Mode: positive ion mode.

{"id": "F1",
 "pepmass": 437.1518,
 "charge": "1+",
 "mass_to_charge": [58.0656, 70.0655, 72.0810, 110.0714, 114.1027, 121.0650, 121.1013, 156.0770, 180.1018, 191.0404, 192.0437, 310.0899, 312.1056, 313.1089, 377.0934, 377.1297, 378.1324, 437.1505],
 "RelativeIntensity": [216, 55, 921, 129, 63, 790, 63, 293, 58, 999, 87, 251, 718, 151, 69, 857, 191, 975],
 "label": ["C3H8N+", "", "C4H10N+", "", "", "C8H9O+", "", "", "", "C10H9NOS+•", "", "C18H16NO2S+ loss of C4H10NNaO2", "C18H18NO2S+ loss of C4H8NNaO2", "", "", "C20H22N2NaO2S+ loss of C2H4O2", "", "precursor"]}
Call: [M+Na]+ of C22H26N2O4S. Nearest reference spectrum Diltiazem, COc1ccc(C2Sc3ccccc3N(CCN(C)C)C(=O)C2OC(C)=O)cc1; the fit is partial, so an isomer is as likely. Retention time: 210 s.

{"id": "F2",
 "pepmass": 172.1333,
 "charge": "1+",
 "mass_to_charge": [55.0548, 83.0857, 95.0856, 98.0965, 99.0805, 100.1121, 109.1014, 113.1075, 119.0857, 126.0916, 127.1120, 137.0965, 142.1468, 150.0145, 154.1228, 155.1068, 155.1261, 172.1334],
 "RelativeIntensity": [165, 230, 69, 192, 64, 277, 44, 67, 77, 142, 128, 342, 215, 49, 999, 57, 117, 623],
 "label": ["C4H7+ loss of C5H11NO2", "C6H11+ loss of C3H7NO2", "C7H11+ loss of C2H7NO2", "C6H12N+ loss of C3H6O2", "C6H11O+ loss of C3H7NO", "C6H14N+ loss of C3H4O2", "C8H13+ loss of CH5NO2", "", "C9H11+ loss of 2 H2O + NH3", "C7H12NO+ loss of C2H6O", "C8H15O+ loss of CH3NO", "C9H13O+ loss of H2O + NH3", "", "", "C9H16NO+ loss of H2O", "C9H15O2+ loss of NH3", "", "precursor"]}
Call: Composition C9H18NO2+; not identified further. Retention time: 201 s.

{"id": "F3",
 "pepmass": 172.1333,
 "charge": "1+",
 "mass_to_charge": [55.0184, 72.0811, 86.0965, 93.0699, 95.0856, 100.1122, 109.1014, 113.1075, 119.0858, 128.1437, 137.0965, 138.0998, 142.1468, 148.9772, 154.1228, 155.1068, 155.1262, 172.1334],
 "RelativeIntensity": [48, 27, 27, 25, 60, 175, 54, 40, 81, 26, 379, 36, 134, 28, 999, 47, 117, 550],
 "label": ["C3H3O+ loss of C6H15NO", "", "", "C7H9+ loss of C2H9NO2", "C7H11+ loss of C2H7NO2", "", "C8H13+ loss of CH5NO2", "", "C9H11+ loss of 2 H2O + NH3", "", "C9H13O+ loss of H2O + NH3", "", "", "", "C9H16NO+ loss of H2O", "C9H15O2+ loss of NH3", "", "precursor"]}
Call: [M+H]+ of C9H17NO2. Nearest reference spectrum gabapentin, NCC1(CC(=O)O)CCCCC1; the fit is partial, so an isomer is as likely. Retention time: 179 s.

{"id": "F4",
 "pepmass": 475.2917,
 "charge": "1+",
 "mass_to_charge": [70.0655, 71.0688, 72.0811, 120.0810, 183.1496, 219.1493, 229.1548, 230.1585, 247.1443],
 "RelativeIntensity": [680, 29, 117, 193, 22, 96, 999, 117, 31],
 "label": ["C4H8N+", "", "C4H10N+", "C8H10N+", "", "C13H19N2O+", "C11H21N2O3+", "", ""]}
Call: Composition C25H39N4O5+; not identified further. Retention time: 184 s.

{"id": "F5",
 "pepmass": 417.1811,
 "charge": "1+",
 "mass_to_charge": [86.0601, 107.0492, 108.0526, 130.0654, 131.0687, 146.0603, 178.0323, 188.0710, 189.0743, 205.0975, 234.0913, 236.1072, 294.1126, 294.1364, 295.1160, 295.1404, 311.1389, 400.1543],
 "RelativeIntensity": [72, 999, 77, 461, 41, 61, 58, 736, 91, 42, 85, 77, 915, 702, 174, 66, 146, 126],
 "label": ["C4H8NO+", "C7H7O+", "", "C9H8N+", "", "C9H8NO+", "", "C11H10NO2+", "", "C11H13N2O2+", "C16H12NO+ loss of C9H13NO3", "C16H14NO+ loss of C9H11NO3", "C18H16NO3+ loss of C7H9NO", "C18H18N2O2+•", "", "", "C18H19N2O3+ loss of C7H6O", "C25H22NO4+ loss of NH3"]}
Call: C25H25N2O4+; most likely C25H24N2O4 as [M+H]+. No structure assigned. Retention time: 193 s.

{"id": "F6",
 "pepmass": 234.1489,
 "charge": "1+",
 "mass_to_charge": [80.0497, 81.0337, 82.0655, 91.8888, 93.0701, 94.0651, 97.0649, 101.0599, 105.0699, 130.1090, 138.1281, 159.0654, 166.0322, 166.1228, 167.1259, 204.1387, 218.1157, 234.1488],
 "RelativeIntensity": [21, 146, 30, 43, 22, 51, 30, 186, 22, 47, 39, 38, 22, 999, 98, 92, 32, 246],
 "label": ["", "C5H5O+ loss of C9H15NO", "", "", "", "C6H8N+ loss of C8H12O2", "", "C5H9O2+ loss of C9H11N", "", "", "", "", "", "C10H16NO+ loss of C4H4O", "", "C13H18NO+ loss of CH2O", "", "precursor"]}
Call: Composition C14H20NO2+; not identified further. Retention time: 180 s.

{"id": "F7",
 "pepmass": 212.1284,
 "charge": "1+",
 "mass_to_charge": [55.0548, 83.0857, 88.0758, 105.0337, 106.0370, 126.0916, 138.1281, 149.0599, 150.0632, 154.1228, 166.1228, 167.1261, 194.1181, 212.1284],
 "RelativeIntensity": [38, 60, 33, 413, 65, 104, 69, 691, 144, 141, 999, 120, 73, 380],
 "label": ["", "C6H11+ loss of C5H7NO3", "", "C7H5O+ loss of C4H13NO2", "", "C7H12NO+ loss of C4H6O2", "C9H16N+ loss of C2H2O3", "C9H9O2+ loss of C2H9NO", "", "C9H16NO+ loss of C2H2O2", "C10H16NO+ loss of CH2O2", "", "C11H16NO2+ loss of H2O", "precursor"]}
Call: C11H18NO3+; most likely C11H17NO3 as [M+H]+. No structure assigned. Retention time: 190 s.

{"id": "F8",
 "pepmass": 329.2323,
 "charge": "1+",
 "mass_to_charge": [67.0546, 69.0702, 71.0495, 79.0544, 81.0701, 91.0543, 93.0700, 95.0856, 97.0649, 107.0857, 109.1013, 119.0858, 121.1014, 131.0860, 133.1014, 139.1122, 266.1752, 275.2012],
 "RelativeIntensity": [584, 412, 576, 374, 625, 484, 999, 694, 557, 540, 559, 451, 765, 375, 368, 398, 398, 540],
 "label": ["C5H7+", "C5H9+", "C4H7O+", "C6H7+", "C6H9+", "C7H7+", "C7H9+", "C7H11+", "C6H9O+", "C8H11+", "C8H13+", "C9H11+", "C9H13+", "C10H11+ loss of C8H22O5", "C10H13+ loss of C8H20O5", "C9H15O+ loss of C9H18O4", "", "C18H27O2+ loss of 3 H2O"]}
Call: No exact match. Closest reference: FA 18:2;O ([M+H]+ 297.2424), shifted by +31.9898 (+O2). So [M+H]+ of C18H32O5. The scaffold is a hypothesis. Retention time: 217 s.

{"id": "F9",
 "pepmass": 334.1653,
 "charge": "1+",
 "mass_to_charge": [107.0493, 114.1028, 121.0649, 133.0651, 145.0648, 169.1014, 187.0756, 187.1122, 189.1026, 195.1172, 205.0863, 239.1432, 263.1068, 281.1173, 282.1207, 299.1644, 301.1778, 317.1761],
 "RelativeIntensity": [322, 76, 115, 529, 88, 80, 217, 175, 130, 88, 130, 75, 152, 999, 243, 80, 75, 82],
 "label": ["C7H7O+", "", "C8H9O+", "C9H9O+", "C10H9O+ loss of C8H15NO4", "C13H13+ loss of C5H11NO5", "C12H11O2+ loss of C6H13NO3", "C13H15O+ loss of C5H9NO4", "", "C15H15+ loss of C3H9NO5", "C12H13O3+ loss of C6H11NO2", "C17H19O+ loss of CH5NO4", "C18H15O2+ loss of H9NO3", "C18H17O3+ loss of 2 H2O + NH3", "", "", "", ""]}
Call: C18H24NO5+; most likely C18H20O5 as [M+NH4]+. No structure assigned. Retention time: 183 s.

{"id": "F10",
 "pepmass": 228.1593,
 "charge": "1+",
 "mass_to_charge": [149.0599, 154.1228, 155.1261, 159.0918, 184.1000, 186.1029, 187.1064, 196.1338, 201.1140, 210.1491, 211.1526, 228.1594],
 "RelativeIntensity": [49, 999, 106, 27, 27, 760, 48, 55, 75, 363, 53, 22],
 "label": ["", "C9H16NO+ loss of C3H6O2", "", "", "", "", "", "C11H18NO2+ loss of CH4O", "", "C12H20NO2+ loss of H2O", "", "precursor"]}
Call: Composition C12H22NO3+; not identified further. Retention time: 193 s.
Structure candidates for C12H21NO3 [M+H]+, most likely first: 0.46 2-[1-[(propanoylamino)methyl]cyclohexyl]acetic acid, CCC(=O)NCC1(CC(=O)O)CCCCC1 | 0.54 something else

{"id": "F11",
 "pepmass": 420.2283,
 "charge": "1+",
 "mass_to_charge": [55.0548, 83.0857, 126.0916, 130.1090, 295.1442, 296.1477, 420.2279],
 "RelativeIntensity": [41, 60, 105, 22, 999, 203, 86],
 "label": ["C4H7+", "C6H11+", "C7H12NO+", "", "C18H19N2O2+ loss of C7H11NO", "", "precursor"]}
Call: C25H30N3O3+; most likely C25H29N3O3 as [M+H]+. No structure assigned. Retention time: 200 s.

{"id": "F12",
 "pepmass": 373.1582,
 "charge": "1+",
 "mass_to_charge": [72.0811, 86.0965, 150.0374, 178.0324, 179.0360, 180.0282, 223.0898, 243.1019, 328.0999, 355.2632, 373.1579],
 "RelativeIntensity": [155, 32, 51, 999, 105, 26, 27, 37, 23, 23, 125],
 "label": ["", "", "C8H8NS+", "C9H8NOS+ loss of C11H17NO2", "", "", "C11H15N2OS+ loss of C9H10O2", "", "C18H18NO3S+ loss of C2H7N", "", "precursor"]}
Call: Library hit: Desacetyldiltiazem; C20H24N2O3S; [M+H]+; COc1ccc(C2Sc3ccccc3N(CCN(C)C)C(=O)C2O)cc1. Isomers are not excluded. Retention time: 204 s.

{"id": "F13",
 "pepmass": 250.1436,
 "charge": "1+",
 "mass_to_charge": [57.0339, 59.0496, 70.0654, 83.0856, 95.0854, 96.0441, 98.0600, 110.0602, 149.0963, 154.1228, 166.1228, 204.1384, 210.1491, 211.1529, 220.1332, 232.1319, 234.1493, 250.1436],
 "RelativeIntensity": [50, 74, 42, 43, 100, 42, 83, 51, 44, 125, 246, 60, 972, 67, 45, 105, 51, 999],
 "label": ["C3H5O+ loss of C11H15NO2", "C3H7O+ loss of C11H13NO2", "C4H8N+ loss of C10H12O3", "C6H11+ loss of C8H9NO3", "C7H11+ loss of C7H9NO3", "C5H6NO+ loss of C9H14O2", "C5H8NO+ loss of C9H12O2", "C6H8NO+ loss of C8H12O2", "C10H13O+ loss of C4H7NO2", "C9H16NO+ loss of C5H4O2", "C10H16NO+ loss of C4H4O2", "C13H18NO+ loss of CH2O2", "", "", "C13H18NO2+ loss of CH2O", "", "", "precursor"]}
Call: Precursor ion composition C14H20NO3+; no structure assigned. Retention time: 206 s.

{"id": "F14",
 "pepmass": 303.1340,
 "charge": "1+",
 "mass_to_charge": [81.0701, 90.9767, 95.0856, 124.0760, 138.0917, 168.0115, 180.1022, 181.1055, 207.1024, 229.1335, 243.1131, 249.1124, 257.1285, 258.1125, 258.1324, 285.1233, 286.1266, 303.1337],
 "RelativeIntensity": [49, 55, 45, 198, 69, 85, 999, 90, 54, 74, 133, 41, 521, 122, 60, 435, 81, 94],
 "label": ["C6H9+", "", "C7H11+", "C7H10NO+ loss of C9H9NO3", "C8H12NO+ loss of C8H7NO3", "", "C10H14NO2+ loss of C6H5NO2", "", "C12H15O3+ loss of C4H4N2O", "C14H17N2O+ loss of C2H2O3", "C14H15N2O2+ loss of C2H4O2", "C14H17O4+ loss of C2H2N2", "C15H17N2O2+ loss of CH2O2", "C15H16NO3+ loss of CH3NO", "", "C16H17N2O3+ loss of H2O", "", "precursor"]}
Call: Composition C16H19N2O4+; not identified further. Retention time: 197 s.

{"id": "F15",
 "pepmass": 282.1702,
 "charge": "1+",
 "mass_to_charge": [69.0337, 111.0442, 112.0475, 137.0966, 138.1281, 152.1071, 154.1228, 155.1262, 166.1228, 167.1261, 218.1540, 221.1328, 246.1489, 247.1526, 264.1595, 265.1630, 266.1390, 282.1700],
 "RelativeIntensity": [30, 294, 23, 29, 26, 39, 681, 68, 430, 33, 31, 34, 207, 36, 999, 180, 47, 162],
 "label": ["", "C6H7O2+ loss of C9H17NO2", "", "", "", "", "C9H16NO+ loss of C6H8O3", "", "C10H16NO+ loss of C5H8O3", "", "", "", "C15H20NO2+ loss of 2 H2O", "", "C15H22NO3+ loss of H2O", "", "C14H20NO4+ loss of CH4", "precursor"]}
Call: C15H24NO4+; most likely C15H23NO4 as [M+H]+. No structure assigned. Retention time: 182 s.

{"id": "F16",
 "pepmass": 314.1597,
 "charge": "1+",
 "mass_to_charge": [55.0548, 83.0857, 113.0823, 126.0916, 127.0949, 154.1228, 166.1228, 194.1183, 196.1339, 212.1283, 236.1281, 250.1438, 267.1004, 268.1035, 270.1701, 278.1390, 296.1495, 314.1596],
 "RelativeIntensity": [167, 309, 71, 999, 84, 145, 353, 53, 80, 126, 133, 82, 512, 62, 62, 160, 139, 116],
 "label": ["C4H7+", "C6H11+", "", "C7H12NO+ loss of C8H12O5", "", "C9H16NO+ loss of C6H8O5", "C10H16NO+ loss of C5H8O5", "C11H16NO2+ loss of C4H8O4", "C11H18NO2+ loss of C4H6O4", "C11H18NO3+ loss of C4H6O3", "C13H18NO3+ loss of C2H6O3", "C14H20NO3+ loss of CH2O2 + H2O", "", "", "C14H24NO4+ loss of CO2", "C15H20NO4+ loss of 2 H2O", "C15H22NO5+ loss of H2O", "precursor"]}
Call: Composition C15H24NO6+; not identified further. Retention time: 188 s.

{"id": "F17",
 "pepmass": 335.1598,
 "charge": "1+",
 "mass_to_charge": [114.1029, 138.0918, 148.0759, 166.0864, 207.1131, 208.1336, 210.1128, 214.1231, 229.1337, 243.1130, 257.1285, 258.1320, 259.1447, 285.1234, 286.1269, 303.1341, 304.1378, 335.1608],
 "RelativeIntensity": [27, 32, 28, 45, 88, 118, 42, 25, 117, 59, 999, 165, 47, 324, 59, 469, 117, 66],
 "label": ["", "", "", "C9H12NO2+ loss of C8H11NO3", "C11H15N2O2+ loss of C6H8O3", "C12H18NO2+ loss of C5H5NO3", "C11H16NO3+ loss of C6H7NO2", "", "C14H17N2O+ loss of C3H6O4", "C14H15N2O2+ loss of C3H8O3", "C15H17N2O2+ loss of C2H6O3", "", "C15H19N2O2+ loss of C2H4O3", "C16H17N2O3+ loss of CH6O2", "", "C16H19N2O4+ loss of CH4O", "", "precursor"]}
Call: C17H23N2O5+; most likely C17H22N2O5 as [M+H]+. No structure assigned. Retention time: 194 s.

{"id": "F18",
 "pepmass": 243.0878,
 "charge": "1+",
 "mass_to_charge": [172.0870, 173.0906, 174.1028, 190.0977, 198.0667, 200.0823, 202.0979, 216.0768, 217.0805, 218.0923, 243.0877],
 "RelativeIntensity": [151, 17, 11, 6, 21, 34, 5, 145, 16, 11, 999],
 "label": ["C10H10N3+ loss of C2HNO2", "", "", "", "C11H8N3O+ loss of CH3NO", "C11H10N3O+ loss of HNCO", "", "C11H10N3O2+ loss of HCN", "", "", "precursor"]}
Call: [M+H]+, C12H10N4O2, Cc1cc2nc3nc(O)nc(O)c3nc2cc1C, lumichrome [level 2]. Retention time: 181 s.

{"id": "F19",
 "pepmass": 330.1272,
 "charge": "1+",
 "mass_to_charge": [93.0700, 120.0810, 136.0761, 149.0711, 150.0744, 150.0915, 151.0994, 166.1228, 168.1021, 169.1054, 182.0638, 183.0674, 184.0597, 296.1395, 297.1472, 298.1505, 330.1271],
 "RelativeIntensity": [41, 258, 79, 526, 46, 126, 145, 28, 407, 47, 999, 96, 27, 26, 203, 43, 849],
 "label": ["", "C8H10N+", "C8H10NO+ loss of C9H10N2OS", "C8H9N2O+ loss of C9H11NOS", "", "C9H12NO+ loss of C8H8N2OS", "C9H13NO+•", "", "C9H14NO2+ loss of C8H6N2S", "", "C9H12NOS+ loss of C8H8N2O", "", "", "", "C17H19N3O2+•", "", "precursor"]}
Call: Ufiprazole, C17H19N3O2S, [M+H]+, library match (level 2). SMILES COc1ccc2nc(SCc3ncc(C)c(OC)c3C)[nH]c2c1. Retention time: 185 s.

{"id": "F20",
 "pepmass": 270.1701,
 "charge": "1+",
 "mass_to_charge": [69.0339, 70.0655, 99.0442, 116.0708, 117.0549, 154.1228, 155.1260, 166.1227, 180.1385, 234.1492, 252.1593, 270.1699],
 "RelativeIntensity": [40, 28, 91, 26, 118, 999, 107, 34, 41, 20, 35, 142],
 "label": ["C4H5O+", "", "C5H7O2+ loss of C9H17NO2", "", "C5H9O3+ loss of C9H15NO", "C9H16NO+ loss of C5H8O3", "", "", "C11H18NO+ loss of C3H6O3", "", "", "precursor"]}
Call: C14H24NO4+; most likely C14H23NO4 as [M+H]+. No structure assigned. Retention time: 186 s.

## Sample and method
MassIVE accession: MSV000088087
